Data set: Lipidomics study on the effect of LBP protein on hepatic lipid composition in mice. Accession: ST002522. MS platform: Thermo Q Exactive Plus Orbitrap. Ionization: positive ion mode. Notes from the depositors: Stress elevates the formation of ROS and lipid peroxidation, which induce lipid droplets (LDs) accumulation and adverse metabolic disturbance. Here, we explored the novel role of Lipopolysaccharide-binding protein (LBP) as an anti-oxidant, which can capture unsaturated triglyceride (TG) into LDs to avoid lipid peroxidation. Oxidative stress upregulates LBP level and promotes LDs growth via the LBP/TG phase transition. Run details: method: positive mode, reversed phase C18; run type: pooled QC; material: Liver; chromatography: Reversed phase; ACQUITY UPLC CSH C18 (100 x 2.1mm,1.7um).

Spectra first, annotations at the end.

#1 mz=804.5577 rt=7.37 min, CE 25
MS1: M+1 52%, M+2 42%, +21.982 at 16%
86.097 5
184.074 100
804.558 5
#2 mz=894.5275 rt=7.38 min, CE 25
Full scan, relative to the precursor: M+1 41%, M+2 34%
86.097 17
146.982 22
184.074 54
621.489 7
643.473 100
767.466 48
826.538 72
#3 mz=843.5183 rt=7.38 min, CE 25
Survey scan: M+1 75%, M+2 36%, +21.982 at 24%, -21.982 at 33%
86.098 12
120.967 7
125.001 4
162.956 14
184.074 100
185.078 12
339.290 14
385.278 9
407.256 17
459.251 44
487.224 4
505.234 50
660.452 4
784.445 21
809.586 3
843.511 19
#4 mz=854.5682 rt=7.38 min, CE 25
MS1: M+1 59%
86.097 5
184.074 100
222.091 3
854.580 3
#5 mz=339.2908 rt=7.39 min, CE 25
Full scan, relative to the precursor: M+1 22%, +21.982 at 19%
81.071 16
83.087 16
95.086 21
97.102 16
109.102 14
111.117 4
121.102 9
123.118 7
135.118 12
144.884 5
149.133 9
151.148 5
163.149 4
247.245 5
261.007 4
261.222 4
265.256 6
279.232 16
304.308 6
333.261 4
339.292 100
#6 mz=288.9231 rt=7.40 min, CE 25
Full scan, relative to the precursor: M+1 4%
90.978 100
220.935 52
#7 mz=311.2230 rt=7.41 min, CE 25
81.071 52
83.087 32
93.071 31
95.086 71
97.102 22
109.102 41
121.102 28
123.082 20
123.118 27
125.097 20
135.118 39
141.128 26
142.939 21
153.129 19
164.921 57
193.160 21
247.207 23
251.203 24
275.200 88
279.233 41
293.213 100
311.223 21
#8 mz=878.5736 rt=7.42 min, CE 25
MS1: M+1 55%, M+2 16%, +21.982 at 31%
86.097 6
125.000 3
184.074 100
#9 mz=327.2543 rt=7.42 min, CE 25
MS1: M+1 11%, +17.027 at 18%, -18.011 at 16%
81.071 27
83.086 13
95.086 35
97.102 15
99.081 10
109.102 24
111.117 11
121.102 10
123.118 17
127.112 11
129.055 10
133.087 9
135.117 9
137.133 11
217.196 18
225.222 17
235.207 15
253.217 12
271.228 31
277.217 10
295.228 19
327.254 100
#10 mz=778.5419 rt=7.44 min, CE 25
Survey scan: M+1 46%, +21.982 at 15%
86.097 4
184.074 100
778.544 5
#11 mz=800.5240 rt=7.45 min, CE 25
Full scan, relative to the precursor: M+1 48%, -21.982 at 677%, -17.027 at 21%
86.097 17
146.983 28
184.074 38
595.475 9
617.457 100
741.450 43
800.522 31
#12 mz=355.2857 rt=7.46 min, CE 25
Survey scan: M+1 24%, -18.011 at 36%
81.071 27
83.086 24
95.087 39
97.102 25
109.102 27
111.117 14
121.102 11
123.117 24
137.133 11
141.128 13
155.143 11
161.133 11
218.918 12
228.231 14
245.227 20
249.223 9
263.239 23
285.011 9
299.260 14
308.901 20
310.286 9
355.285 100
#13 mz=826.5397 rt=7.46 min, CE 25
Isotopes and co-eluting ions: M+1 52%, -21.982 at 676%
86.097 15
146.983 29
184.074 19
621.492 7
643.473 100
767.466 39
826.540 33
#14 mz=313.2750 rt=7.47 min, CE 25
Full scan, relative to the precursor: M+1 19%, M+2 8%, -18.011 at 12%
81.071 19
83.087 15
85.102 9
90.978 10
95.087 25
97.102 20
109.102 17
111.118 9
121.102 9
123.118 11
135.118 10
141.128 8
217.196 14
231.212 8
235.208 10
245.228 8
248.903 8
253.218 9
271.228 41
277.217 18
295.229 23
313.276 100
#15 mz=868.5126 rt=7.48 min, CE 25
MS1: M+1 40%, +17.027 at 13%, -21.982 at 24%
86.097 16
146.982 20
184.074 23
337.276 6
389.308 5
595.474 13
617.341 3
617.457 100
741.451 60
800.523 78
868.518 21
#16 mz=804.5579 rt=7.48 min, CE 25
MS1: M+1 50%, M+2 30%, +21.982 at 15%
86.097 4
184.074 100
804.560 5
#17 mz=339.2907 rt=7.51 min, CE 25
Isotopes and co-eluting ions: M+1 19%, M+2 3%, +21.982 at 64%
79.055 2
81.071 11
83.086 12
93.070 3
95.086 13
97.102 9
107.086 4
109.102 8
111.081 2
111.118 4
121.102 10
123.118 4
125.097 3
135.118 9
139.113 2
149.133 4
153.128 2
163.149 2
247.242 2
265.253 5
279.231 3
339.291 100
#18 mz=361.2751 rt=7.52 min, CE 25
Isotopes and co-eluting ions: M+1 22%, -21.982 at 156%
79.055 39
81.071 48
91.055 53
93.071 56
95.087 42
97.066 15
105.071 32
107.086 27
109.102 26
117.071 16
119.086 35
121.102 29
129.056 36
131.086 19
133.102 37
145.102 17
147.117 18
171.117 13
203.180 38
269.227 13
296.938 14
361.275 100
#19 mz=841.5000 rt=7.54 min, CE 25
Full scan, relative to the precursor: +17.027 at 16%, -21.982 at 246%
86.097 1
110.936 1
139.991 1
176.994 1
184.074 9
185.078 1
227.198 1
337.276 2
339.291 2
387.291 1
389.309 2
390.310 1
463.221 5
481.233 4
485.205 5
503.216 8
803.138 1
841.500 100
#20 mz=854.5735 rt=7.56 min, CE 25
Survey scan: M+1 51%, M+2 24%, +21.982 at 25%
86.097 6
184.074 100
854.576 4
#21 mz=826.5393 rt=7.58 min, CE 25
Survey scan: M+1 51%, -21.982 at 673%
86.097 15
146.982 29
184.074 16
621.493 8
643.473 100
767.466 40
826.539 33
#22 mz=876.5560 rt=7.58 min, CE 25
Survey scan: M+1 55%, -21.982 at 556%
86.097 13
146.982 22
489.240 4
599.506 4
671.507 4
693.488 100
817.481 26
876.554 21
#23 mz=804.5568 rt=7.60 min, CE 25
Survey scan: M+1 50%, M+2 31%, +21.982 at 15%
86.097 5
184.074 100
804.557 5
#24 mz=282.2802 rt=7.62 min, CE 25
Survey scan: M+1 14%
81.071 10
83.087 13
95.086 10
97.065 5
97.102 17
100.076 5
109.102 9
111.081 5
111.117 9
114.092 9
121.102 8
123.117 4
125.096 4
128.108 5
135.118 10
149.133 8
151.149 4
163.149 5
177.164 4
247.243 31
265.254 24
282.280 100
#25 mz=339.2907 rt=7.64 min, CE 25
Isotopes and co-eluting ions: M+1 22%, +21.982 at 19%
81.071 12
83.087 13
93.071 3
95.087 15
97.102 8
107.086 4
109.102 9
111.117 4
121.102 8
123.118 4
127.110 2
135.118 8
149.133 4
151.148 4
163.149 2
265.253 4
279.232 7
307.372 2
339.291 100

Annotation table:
1 (804.5577): Ion C46H79NO8P+, likely [M+H]+ of C46H78NO8P; structure open. Likely class: Glycerophospholipids.
Fragment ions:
- 86.097: C5H12N+
- 184.074: C5H15NO4P+
- 804.558: precursor
2 (894.5275): Unknown.
3 (843.5183): No confident match or formula.
4 (854.5682): [M+H]+ of PC 42:10, C50H80NO8P.
Fragment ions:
- 86.097: C5H12N+
- 184.074: C5H15NO4P+
- 854.580: precursor
5 (339.2908): Ion formula C21H39O3+; adduct and structure open.
Fragment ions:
- 81.071: C6H9+
- 83.087: C6H11+
- 95.086: C7H11+
- 97.102: C7H13+
- 109.102: C8H13+
- 111.117: C8H15+
- 121.102: C9H13+
- 123.118: C9H15+
- 135.118: C10H15+
- 149.133: C11H17+
- 163.149: C12H19+
- 247.245: C18H31+ (loss of C3H8O3)
- 339.292: precursor
6 (288.9231): No annotation.
7 (311.2230): Ion formula C18H31O4+; adduct and structure open.
Fragment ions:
- 81.071: C6H9+
- 83.087: C6H11+
- 93.071: C7H9+
- 95.086: C7H11+
- 97.102: C7H13+
- 109.102: C8H13+
- 121.102: C9H13+
- 123.082: C8H11O+
- 123.118: C9H15+
- 125.097: C8H13O+
- 135.118: C10H15+
- 141.128: C9H17O+
- 153.129: C10H17O+
- 193.160: C13H21O+
- 251.203: C16H27O2+ (loss of C2H4O2)
- 293.213: C18H29O3+ (loss of H2O)
- 311.223: precursor
8 (878.5736): Lipid: PC 44:12 (C52H80NO8P, [M+H]+). Sum composition; the individual chains are not resolved.
Fragment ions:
- 86.097: C5H12N+
- 184.074: C5H15NO4P+
9 (327.2543): Ion formula C19H35O4+; adduct and structure open.
Fragment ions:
- 81.071: C6H9+
- 83.086: C6H11+
- 95.086: C7H11+
- 97.102: C7H13+
- 99.081: C6H11O+
- 109.102: C8H13+
- 111.117: C8H15+
- 121.102: C9H13+
- 123.118: C9H15+
- 127.112: C8H15O+
- 129.055: C6H9O3+
- 135.117: C10H15+
- 137.133: C10H17+
- 235.207: C16H27O+ (loss of C3H8O3)
- 253.217: C16H29O2+ (loss of C3H6O2)
- 271.228: C16H31O3+ (loss of C3H4O)
- 295.228: C18H31O3+ (loss of CH4O)
- 327.254: precursor
10 (778.5419): Ion C44H77NO8P+, likely [M+H]+ of C44H76NO8P; structure open. Likely class: Glycerophospholipids.
Fragment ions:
- 86.097: C5H12N+
- 184.074: C5H15NO4P+
- 778.544: precursor
11 (800.5240): Ion C44H76NNaO8P+, likely [M+Na]+ of C44H76NO8P; structure open. Likely class: Glycerophospholipids.
Fragment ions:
- 86.097: C5H12N+
- 146.983: C2H5NaO4P+
- 741.450: C41H67NaO8P+ (loss of C3H9N)
- 800.522: precursor
12 (355.2857): Ion formula C21H39O4+; adduct and structure open.
Fragment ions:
- 81.071: C6H9+
- 83.086: C6H11+
- 95.087: C7H11+
- 97.102: C7H13+
- 109.102: C8H13+
- 111.117: C8H15+
- 121.102: C9H13+
- 123.117: C9H15+
- 137.133: C10H17+
- 141.128: C9H17O+
- 161.133: C12H17+
- 249.223: C17H29O+
- 263.239: C18H31O+ (loss of C3H8O3)
- 299.260: C18H35O3+ (loss of C3H4O)
- 355.285: precursor
13 (826.5397): Ion C46H78NNaO8P+, likely [M+Na]+ of C46H78NO8P; structure open. Likely class: Glycerophospholipids.
Fragment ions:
- 86.097: C5H12N+
- 146.983: C2H5NaO4P+
- 767.466: C43H69NaO8P+ (loss of C3H9N)
- 826.540: precursor
14 (313.2750): Ion formula C19H37O3+; adduct and structure open. Possibly formed in the source.
Fragment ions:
- 81.071: C6H9+
- 83.087: C6H11+
- 85.102: C6H13+
- 95.087: C7H11+
- 97.102: C7H13+
- 109.102: C8H13+
- 111.118: C8H15+
- 121.102: C9H13+
- 123.118: C9H15+
- 135.118: C10H15+
- 141.128: C9H17O+
- 217.196: C16H25+ (loss of C3H12O3)
- 231.212: C17H27+ (loss of C2H10O3)
- 235.208: C16H27O+ (loss of C3H10O2)
- 245.228: C18H29+ (loss of CH8O3)
- 253.218: C16H29O2+ (loss of C3H8O)
- 271.228: C16H31O3+ (loss of C3H6)
- 313.276: precursor
15 (868.5126): Unassigned.
16 (804.5579): Ion C46H79NO8P+, likely [M+H]+ of C46H78NO8P; structure open. Likely class: Glycerophospholipids.
Fragment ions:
- 86.097: C5H12N+
- 184.074: C5H15NO4P+
- 804.560: precursor
17 (339.2907): Ion formula C21H39O3+; adduct and structure open. Likely class: Glycerolipids. Possibly formed in the source.
Fragment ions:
- 79.055: C6H7+
- 81.071: C6H9+
- 83.086: C6H11+
- 93.070: C7H9+
- 95.086: C7H11+
- 97.102: C7H13+
- 107.086: C8H11+
- 109.102: C8H13+
- 111.081: C7H11O+
- 111.118: C8H15+
- 121.102: C9H13+
- 123.118: C9H15+
- 125.097: C8H13O+
- 135.118: C10H15+
- 139.113: C9H15O+
- 149.133: C11H17+
- 153.128: C10H17O+
- 163.149: C12H19+
- 339.291: precursor
18 (361.2751): Ion formula C23H37O3+; adduct and structure open.
Fragment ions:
- 79.055: C6H7+
- 81.071: C6H9+
- 91.055: C7H7+
- 93.071: C7H9+
- 95.087: C7H11+
- 97.066: C6H9O+
- 105.071: C8H9+
- 107.086: C8H11+
- 109.102: C8H13+
- 117.071: C9H9+
- 119.086: C9H11+
- 121.102: C9H13+
- 129.056: C6H9O3+
- 131.086: C10H11+
- 133.102: C10H13+
- 145.102: C11H13+
- 147.117: C11H15+
- 361.275: precursor
19 (841.5000): No annotation.
20 (854.5735): [M+H]+ of PC 42:10, C50H80NO8P.
Fragment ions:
- 86.097: C5H12N+
- 184.074: C5H15NO4P+
- 854.576: precursor
21 (826.5393): Ion C46H78NNaO8P+, likely [M+Na]+ of C46H78NO8P; structure open. Likely class: Glycerophospholipids.
Fragment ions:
- 86.097: C5H12N+
- 146.982: C2H5NaO4P+
- 767.466: C43H69NaO8P+ (loss of C3H9N)
- 826.539: precursor
22 (876.5560): [M+Na]+ of PC 42:10, C50H80NO8P.
Fragment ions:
- 86.097: C5H12N+
- 146.982: C2H5NaO4P+
- 876.554: precursor
23 (804.5568): Ion C46H79NO8P+, likely [M+H]+ of C46H78NO8P; structure open. Likely class: Glycerophospholipids.
Fragment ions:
- 86.097: C5H12N+
- 184.074: C5H15NO4P+
- 804.557: precursor
24 (282.2802): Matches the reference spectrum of FA 18:1 amide: C18H35NO, ion [M+H]+. Belongs to fatty acid amide.
Fragment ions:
- 81.071: C6H9+
- 83.087: C6H11+
- 95.086: C7H11+
- 97.065: C6H9O+
- 97.102: C7H13+
- 100.076: C5H10NO+
- 109.102: C8H13+
- 111.081: C7H11O+
- 111.117: C8H15+
- 114.092: C6H12NO+
- 121.102: C9H13+
- 123.117: C9H15+
- 125.096: C8H13O+
- 128.108: C7H14NO+
- 135.118: C10H15+
- 149.133: C11H17+
- 151.149: C11H19+
- 247.243: C18H31+ (loss of H2O + NH3)
- 265.254: C18H33O+ (loss of NH3)
- 282.280: precursor
25 (339.2907): Ion formula C21H39O3+; adduct and structure open. Likely class: Glycerolipids. Possibly formed in the source.
Fragment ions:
- 81.071: C6H9+
- 83.087: C6H11+
- 93.071: C7H9+
- 95.087: C7H11+
- 97.102: C7H13+
- 107.086: C8H11+
- 109.102: C8H13+
- 111.117: C8H15+
- 121.102: C9H13+
- 123.118: C9H15+
- 135.118: C10H15+
- 149.133: C11H17+
- 163.149: C12H19+
- 339.291: precursor
